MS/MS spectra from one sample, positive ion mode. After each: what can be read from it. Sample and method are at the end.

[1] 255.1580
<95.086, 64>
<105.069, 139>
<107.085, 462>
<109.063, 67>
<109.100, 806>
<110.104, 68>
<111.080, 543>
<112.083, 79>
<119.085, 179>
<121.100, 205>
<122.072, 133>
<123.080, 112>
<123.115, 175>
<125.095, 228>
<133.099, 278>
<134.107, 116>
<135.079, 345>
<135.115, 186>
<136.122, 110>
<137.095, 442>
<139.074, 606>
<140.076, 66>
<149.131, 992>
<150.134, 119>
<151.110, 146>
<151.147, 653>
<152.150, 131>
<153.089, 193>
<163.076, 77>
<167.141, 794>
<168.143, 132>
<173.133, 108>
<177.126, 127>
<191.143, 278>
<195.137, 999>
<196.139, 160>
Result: Ion formula C14H23O4+; adduct and structure open. Observed at 4.0 min.

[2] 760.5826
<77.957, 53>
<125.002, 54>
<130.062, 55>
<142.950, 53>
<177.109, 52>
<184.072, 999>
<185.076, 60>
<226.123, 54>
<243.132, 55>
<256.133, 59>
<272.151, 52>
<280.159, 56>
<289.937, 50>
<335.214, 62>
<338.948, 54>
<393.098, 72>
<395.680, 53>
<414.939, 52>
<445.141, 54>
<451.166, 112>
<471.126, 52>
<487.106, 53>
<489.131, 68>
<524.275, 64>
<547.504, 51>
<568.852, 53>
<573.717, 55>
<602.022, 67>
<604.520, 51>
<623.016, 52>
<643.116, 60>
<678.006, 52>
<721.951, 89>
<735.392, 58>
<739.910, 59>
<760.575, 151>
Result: PC 34:1, C42H82NO8P, [M+H]+; phosphatidylcholine by its class-specific fragments. Only the total of carbons and double bonds is known. Observed at 4.1 min.

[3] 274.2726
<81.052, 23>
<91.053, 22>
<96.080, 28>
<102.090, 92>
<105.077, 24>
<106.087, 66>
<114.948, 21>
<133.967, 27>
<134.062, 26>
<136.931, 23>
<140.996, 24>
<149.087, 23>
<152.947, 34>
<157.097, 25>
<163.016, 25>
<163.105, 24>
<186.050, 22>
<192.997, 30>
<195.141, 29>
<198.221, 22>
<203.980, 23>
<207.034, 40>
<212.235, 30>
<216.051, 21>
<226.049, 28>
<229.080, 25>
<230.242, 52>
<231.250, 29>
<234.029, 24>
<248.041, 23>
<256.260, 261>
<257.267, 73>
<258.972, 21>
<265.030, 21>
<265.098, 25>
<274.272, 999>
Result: Ion formula C16H36NO2+; adduct and structure open. Observed at 4.2 min.
Possible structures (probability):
Palmitic acid, CCCCCCCCCCCCCCCC(=O)O as [M+NH4]+: 0.28
Lauryldiethanolamine, CCCCCCCCCCCCN(CCO)CCO as [M+H]+: 0.03
something else: 0.69

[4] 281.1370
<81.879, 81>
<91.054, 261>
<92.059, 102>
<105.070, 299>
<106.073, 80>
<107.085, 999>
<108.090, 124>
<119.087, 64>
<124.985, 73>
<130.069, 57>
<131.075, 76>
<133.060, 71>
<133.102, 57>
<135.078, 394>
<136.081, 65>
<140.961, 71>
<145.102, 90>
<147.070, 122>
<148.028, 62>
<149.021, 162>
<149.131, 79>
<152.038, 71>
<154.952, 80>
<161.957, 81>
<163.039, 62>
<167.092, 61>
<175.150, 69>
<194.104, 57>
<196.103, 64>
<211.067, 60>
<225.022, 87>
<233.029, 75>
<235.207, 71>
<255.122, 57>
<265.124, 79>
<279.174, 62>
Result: Ion formula C15H21O5+; adduct and structure open. Observed at 5.0 min.

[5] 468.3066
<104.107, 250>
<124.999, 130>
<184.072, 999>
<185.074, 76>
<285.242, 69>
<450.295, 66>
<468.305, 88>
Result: Lipid: LPC 14:0 (C22H46NO7P, [M+H]+). Observed at 5.1 min.

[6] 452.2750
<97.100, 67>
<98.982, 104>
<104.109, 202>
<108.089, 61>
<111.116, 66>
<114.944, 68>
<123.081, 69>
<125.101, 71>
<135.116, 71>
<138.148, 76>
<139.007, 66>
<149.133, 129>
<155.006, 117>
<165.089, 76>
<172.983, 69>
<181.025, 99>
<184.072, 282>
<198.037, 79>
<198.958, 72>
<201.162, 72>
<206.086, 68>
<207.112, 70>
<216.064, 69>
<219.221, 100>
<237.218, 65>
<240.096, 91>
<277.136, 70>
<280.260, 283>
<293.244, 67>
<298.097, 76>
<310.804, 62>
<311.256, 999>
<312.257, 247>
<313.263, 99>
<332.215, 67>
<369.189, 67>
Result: Assigned ions: 311.256 C19H35O3+, 280.260 C18H34NO+. Ion formula C21H43NO7P+; adduct and structure open. Likely class: Glycerophospholipids. Observed at 5.3 min.

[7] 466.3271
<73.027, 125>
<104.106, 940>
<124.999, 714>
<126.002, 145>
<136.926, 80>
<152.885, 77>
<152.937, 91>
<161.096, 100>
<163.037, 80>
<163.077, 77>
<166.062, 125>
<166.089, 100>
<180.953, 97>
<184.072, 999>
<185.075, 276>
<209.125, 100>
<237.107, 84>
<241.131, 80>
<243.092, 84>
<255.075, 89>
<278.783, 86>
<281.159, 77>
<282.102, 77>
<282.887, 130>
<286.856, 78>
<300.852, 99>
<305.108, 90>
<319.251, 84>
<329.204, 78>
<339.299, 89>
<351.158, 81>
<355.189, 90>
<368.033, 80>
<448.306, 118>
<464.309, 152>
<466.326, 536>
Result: Assigned ions: 124.999 C2H6O4P+, 104.106 C5H14NO+, 73.027 C3H5O2+. Ion formula C23H49NO6P+; adduct and structure open. Observed at 5.3 min.

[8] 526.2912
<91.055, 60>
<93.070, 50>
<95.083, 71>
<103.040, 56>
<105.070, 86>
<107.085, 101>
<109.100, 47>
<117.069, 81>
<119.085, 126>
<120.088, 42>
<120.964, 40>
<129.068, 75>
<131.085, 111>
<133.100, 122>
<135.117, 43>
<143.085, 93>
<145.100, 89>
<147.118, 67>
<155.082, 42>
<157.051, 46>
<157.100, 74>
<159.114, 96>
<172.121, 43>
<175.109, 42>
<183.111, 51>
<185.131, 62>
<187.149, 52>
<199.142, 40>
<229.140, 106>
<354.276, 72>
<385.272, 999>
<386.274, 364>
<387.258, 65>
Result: Assigned ions: 133.100 C10H13+, 131.085 C10H11+, 119.085 C9H11+. Level 3: LPE 22:6 | C27H44NO7P | [M+H]+. The chain is known only by its carbons and double bonds. Observed at 5.6 min.

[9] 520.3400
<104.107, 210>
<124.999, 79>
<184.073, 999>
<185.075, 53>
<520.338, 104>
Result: Assigned ions: 124.999 C2H6O4P+, 104.107 C5H14NO+. Lipid: LPC 18:2 (C26H50NO7P, [M+H]+). The chain is known only by its carbons and double bonds. Observed at 5.7 min.

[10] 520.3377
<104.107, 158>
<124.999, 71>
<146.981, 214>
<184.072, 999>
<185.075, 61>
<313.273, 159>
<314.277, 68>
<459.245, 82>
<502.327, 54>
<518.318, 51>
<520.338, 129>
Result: C26H51NO7P+; most likely C26H50NO7P as [M+H]+. No structure assigned. Observed at 5.8 min.

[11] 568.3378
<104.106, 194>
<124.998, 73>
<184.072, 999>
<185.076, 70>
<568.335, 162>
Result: Lipid: LPC 22:6 (C30H50NO7P, [M+H]+). Double-bond position and branching are not determined. Observed at 5.8 min.

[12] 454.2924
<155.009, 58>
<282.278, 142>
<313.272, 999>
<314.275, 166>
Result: Level 3: LPE 16:0 | C21H44NO7P | [M+H]+. Observed at 5.9 min.

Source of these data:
Source: Homo sapiens
Acquired on: maXis
This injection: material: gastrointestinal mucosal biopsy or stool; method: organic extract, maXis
Dataset: Human dataset
